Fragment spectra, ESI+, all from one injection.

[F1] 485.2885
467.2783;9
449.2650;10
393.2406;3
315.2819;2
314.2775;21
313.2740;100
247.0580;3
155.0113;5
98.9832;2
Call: Lipid LPG 16:0 (C22H45O9P, [M+H]+), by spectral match. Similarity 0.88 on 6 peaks. Retention 7.5 min.
Assigned peaks: 155.0113 C3H8O5P+; 247.0580 C6H16O8P+; 313.2740 C19H37O3+ (loss of C3H9O6P); 393.2406 C19H38O6P+ (loss of C3H8O3); 449.2650 C22H42O7P+ (loss of 2 H2O)

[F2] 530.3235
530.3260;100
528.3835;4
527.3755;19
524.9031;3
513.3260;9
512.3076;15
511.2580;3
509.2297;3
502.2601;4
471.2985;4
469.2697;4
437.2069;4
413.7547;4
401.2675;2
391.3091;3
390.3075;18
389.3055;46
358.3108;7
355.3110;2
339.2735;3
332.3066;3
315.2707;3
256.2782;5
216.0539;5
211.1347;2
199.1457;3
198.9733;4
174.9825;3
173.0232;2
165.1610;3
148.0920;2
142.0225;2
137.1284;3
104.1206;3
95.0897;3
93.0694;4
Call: Lipid: LPE 22:4 (C27H48NO7P, [M+H]+). Double-bond position and branching are not determined. Retention 7.5 min.
Assigned peaks: 93.0694 C7H9+; 358.3108 C24H40NO+ (loss of C3H9O6P); 389.3055 C25H41O3+ (loss of C2H8NO4P); 469.2697 C25H42O6P+ (loss of C2H7NO); 530.3260 C27H49NO7P+ (precursor)

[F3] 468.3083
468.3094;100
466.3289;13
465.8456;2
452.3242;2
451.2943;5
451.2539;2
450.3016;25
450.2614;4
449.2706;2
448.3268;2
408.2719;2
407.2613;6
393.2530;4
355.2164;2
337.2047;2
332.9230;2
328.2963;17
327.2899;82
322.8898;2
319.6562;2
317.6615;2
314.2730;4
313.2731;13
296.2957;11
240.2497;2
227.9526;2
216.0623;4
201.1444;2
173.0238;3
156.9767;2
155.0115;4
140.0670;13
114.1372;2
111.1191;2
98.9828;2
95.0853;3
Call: LPE 17:0, C22H46NO7P, [M+H]+; lysophosphatidylethanolamine by its class-specific fragments. The spectrum gives chain length, not branching or attachment site. Retention 7.6 min.
Assigned peaks: 216.0623 C5H15NO6P+; 296.2957 C19H38NO+ (loss of C3H9O6P); 313.2731 C19H37O3+ (loss of C3H10NO4P); 327.2899 C20H39O3+ (loss of C2H8NO4P); 468.3094 C22H47NO7P+ (precursor)

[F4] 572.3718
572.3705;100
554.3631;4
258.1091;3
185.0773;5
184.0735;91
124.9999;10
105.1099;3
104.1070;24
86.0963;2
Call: LPC 22:4, C30H54NO7P, [M+H]+; lysophosphatidylcholine by its class-specific fragments. Retention 7.6 min.
Assigned peaks: 104.1070 C5H14NO+; 124.9999 C2H6O4P+; 184.0735 C5H15NO4P+; 554.3631 C30H53NO6P+ (loss of H2O); 572.3705 C30H55NO7P+ (precursor)

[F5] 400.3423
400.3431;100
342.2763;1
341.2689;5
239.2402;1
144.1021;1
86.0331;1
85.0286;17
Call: Level 3: CAR 16:0 | C23H45NO4 | [M+H]+. Retention 7.7 min.
Assigned peaks: 85.0286 C4H5O2+; 144.1021 C7H14NO2+; 341.2689 C20H37O4+ (loss of C3H9N); 400.3431 C23H46NO4+ (precursor)

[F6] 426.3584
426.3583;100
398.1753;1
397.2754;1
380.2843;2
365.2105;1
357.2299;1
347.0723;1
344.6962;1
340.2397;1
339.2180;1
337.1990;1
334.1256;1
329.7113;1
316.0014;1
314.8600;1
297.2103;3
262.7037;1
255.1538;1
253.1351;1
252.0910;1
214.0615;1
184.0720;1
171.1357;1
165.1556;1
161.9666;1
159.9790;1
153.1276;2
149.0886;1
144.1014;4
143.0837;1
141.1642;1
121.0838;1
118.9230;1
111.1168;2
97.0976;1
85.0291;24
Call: Composition C25H48NO4+; not identified further. Class: Fatty Acyls. Retention 7.9 min.
Assigned peaks: 85.0291 C4H5O2+; 111.1168 C8H15+; 141.1642 C10H21+; 144.1014 C7H14NO2+; 153.1276 C10H17O+; 426.3583 C25H48NO4+ (precursor)

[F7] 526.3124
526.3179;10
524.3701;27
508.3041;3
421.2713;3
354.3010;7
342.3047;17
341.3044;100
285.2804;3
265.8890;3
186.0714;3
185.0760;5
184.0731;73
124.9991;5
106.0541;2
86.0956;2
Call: Lipid LPS 18:0 (C24H48NO9P, [M+H]+); chains and positions are not fixed. Retention 7.9 min.
Assigned peaks: 124.9991 C2H6O4P+; 184.0731 C5H15NO4P+; 341.3044 C21H41O3+ (loss of C3H8NO6P); 354.3010 C21H40NO3+ (loss of C3H9O6P); 526.3179 C24H49NO9P+ (precursor)

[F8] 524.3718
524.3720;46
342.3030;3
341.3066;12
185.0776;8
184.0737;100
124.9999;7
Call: Composition C26H55NO7P+; not identified further. Class: Glycerophospholipids. Retention 7.9 min.
Assigned peaks: 124.9999 C2H6O4P+; 184.0737 C5H15NO4P+; 341.3066 C21H41O3+ (loss of C5H14NO4P); 524.3720 C26H55NO7P+ (precursor)

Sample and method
Organism or sample type: Mus musculus
MS platform: Bruker impact HD (Q-TOF)
Preparation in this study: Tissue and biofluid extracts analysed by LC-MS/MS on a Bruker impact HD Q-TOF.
Material: maternal small intestine
Time: embryonic day 17.5
Treatment: poly(I:C) (maternal immune stimulation)
Study: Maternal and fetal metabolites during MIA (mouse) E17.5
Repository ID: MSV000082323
